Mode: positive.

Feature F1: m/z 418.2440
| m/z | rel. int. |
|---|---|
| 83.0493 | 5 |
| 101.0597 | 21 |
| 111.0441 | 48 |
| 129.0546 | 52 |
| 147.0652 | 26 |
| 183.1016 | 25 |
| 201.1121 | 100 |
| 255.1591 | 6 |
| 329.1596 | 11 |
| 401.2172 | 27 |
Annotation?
[M+NH4]+ of C20H32O8. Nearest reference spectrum (AA-BD)2 cylic, O=C1CCCCC(=O)OCCCCOC(=O)CCCCC(=O)OCCCCO1; the fit is partial, so an isomer is as likely. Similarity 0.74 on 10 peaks. RT 8.5 min.
Fragment ions: 83.0493 = C5H7O+; 101.0597 = C5H9O2+; 111.0441 = C6H7O2+; 147.0652 = C6H11O4+; 183.1016 = C10H15O3+; 201.1121 = C10H17O4+; 255.1591 = C14H23O4+; 401.2172 = C20H33O8+

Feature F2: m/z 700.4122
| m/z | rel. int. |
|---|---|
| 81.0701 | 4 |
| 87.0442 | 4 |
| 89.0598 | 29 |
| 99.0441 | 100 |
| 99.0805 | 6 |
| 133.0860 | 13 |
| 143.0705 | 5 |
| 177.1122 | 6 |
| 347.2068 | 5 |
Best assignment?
C32H62NO15+; most likely C32H58O15 as [M+NH4]+. No structure assigned. Likely class: Carboxylic acids and derivatives. RT 8.5 min.
Fragment ions: 81.0701 = C6H9+; 87.0442 = C4H7O2+; 89.0598 = C4H9O2+; 99.0441 = C5H7O2+; 99.0805 = C6H11O+; 133.0860 = C6H13O3+; 143.0705 = C7H11O3+; 177.1122 = C8H17O4+; 347.2068 = C17H31O7+

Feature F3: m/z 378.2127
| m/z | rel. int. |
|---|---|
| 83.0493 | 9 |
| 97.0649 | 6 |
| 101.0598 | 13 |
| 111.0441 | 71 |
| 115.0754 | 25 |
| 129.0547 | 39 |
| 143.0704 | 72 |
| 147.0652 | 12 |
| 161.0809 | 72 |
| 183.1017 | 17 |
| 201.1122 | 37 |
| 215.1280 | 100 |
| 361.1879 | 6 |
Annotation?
C17H32NO8+; most likely C17H28O8 as [M+NH4]+. No structure assigned. Likely class: Carboxylic acids and derivatives. RT 8.4 min.
Chance of each structure for C17H28O8 [M+NH4]+: COC(=O)CCCCC(=O)OCCCCOC(=O)CCCCC(=O)O (in silico) 0.07; O=C(O)CCCCCC(=O)OCCCCOC(=O)CCCCC(=O)O (in silico) 0.04; other 0.89
Fragment ions: 83.0493 = C5H7O+; 97.0649 = C6H9O+; 101.0598 = C5H9O2+; 111.0441 = C6H7O2+; 115.0754 = C6H11O2+; 143.0704 = C7H11O3+; 147.0652 = C6H11O4+; 161.0809 = C7H13O4+; 183.1017 = C10H15O3+; 201.1122 = C10H17O4+; 215.1280 = C11H19O4+

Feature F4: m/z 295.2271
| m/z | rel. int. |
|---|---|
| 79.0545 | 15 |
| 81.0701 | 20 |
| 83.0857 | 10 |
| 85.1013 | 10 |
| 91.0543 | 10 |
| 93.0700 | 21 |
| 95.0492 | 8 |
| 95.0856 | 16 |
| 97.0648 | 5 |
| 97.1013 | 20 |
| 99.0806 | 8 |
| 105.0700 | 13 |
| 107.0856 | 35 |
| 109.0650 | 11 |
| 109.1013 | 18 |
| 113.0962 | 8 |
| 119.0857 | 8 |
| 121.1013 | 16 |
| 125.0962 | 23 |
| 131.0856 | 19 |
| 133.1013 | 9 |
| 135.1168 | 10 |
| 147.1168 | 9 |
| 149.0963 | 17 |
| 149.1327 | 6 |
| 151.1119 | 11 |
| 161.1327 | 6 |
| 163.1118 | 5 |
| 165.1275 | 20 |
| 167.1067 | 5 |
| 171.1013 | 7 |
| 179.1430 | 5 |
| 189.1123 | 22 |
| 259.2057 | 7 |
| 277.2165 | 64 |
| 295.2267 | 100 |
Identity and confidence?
Composition C18H31O3+; not identified further. RT 8.4 min.
Fragment ions: 79.0545 = C6H7+; 81.0701 = C6H9+; 83.0857 = C6H11+; 85.1013 = C6H13+; 91.0543 = C7H7+; 93.0700 = C7H9+; 95.0492 = C6H7O+; 95.0856 = C7H11+; 97.0648 = C6H9O+; 97.1013 = C7H13+; 99.0806 = C6H11O+; 105.0700 = C8H9+; 107.0856 = C8H11+; 109.0650 = C7H9O+; 109.1013 = C8H13+; 113.0962 = C7H13O+; 119.0857 = C9H11+; 121.1013 = C9H13+; 125.0962 = C8H13O+; 131.0856 = C10H11+; 133.1013 = C10H13+; 135.1168 = C10H15+; 147.1168 = C11H15+; 149.0963 = C10H13O+; 149.1327 = C11H17+; 151.1119 = C10H15O+; 161.1327 = C12H17+; 163.1118 = C11H15O+; 165.1275 = C11H17O+; 167.1067 = C10H15O2+; 171.1013 = C9H15O3+; 179.1430 = C12H19O+; 259.2057 = C18H27O+; 277.2165 = C18H29O2+; 295.2267 = precursor

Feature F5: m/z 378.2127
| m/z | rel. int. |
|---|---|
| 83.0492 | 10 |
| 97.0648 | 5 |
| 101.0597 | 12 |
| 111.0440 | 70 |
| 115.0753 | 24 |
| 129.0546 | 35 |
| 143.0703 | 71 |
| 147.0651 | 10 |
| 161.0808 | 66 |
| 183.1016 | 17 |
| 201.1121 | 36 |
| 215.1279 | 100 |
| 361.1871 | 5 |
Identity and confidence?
C17H32NO8+; most likely C17H28O8 as [M+NH4]+. No structure assigned. Likely class: Carboxylic acids and derivatives. RT 8.3 min.
Chance of each structure for C17H28O8 [M+NH4]+: COC(=O)CCCCC(=O)OCCCCOC(=O)CCCCC(=O)O (in silico) 0.07; O=C(O)CCCCCC(=O)OCCCCOC(=O)CCCCC(=O)O (in silico) 0.04; other 0.89
Fragment ions: 83.0492 = C5H7O+; 97.0648 = C6H9O+; 101.0597 = C5H9O2+; 111.0440 = C6H7O2+; 115.0753 = C6H11O2+; 143.0703 = C7H11O3+; 147.0651 = C6H11O4+; 161.0808 = C7H13O4+; 183.1016 = C10H15O3+; 201.1121 = C10H17O4+; 215.1279 = C11H19O4+; 361.1871 = C17H29O8+

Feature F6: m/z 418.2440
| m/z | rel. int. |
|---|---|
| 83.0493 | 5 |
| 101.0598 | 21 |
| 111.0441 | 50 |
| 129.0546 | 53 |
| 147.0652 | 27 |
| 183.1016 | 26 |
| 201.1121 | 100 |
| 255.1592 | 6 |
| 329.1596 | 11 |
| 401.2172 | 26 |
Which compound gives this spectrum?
Level 3: C20H32O8 | [M+NH4]+ | (AA-BD)2 cylic or isomer | C1(=O)CCCCC(=O)OCCCCOC(=O)CCCCC(=O)OCCCCO1. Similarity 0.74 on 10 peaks. RT 8.4 min.
Fragment ions: 83.0493 = C5H7O+; 101.0598 = C5H9O2+; 111.0441 = C6H7O2+; 147.0652 = C6H11O4+; 183.1016 = C10H15O3+; 201.1121 = C10H17O4+; 255.1592 = C14H23O4+; 401.2172 = C20H33O8+

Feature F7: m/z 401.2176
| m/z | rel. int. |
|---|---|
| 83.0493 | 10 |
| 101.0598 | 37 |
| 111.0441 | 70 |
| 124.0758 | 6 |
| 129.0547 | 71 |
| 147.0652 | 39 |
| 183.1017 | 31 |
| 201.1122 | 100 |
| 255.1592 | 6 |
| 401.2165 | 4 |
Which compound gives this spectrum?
Composition C20H33O8+; not identified further. Likely class: Carboxylic acids and derivatives. RT 8.5 min.
Fragment ions: 83.0493 = C5H7O+; 101.0598 = C5H9O2+; 111.0441 = C6H7O2+; 147.0652 = C6H11O4+; 183.1017 = C10H15O3+; 201.1122 = C10H17O4+; 255.1592 = C14H23O4+; 401.2165 = precursor

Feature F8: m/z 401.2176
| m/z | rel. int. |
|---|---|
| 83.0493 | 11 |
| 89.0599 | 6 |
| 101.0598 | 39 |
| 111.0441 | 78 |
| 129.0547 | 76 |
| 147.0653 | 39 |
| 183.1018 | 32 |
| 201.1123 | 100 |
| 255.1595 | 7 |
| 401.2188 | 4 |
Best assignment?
Composition C20H33O8+; not identified further. Likely class: Carboxylic acids and derivatives. RT 8.4 min.
Fragment ions: 83.0493 = C5H7O+; 89.0599 = C4H9O2+; 101.0598 = C5H9O2+; 111.0441 = C6H7O2+; 147.0653 = C6H11O4+; 183.1018 = C10H15O3+; 201.1123 = C10H17O4+; 255.1595 = C14H23O4+; 401.2188 = precursor

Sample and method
Source given for the study: environmental samples
Instrument: Q Exactive
Preparation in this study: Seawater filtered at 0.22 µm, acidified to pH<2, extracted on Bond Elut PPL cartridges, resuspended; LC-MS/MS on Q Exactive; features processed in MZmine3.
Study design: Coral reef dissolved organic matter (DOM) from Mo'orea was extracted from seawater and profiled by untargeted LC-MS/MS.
Material: seawater DOM (PPL extract)
Method: Q Exactive LC-MS/MS, PPL extract
Setting: coral reef, Mo'orea
Data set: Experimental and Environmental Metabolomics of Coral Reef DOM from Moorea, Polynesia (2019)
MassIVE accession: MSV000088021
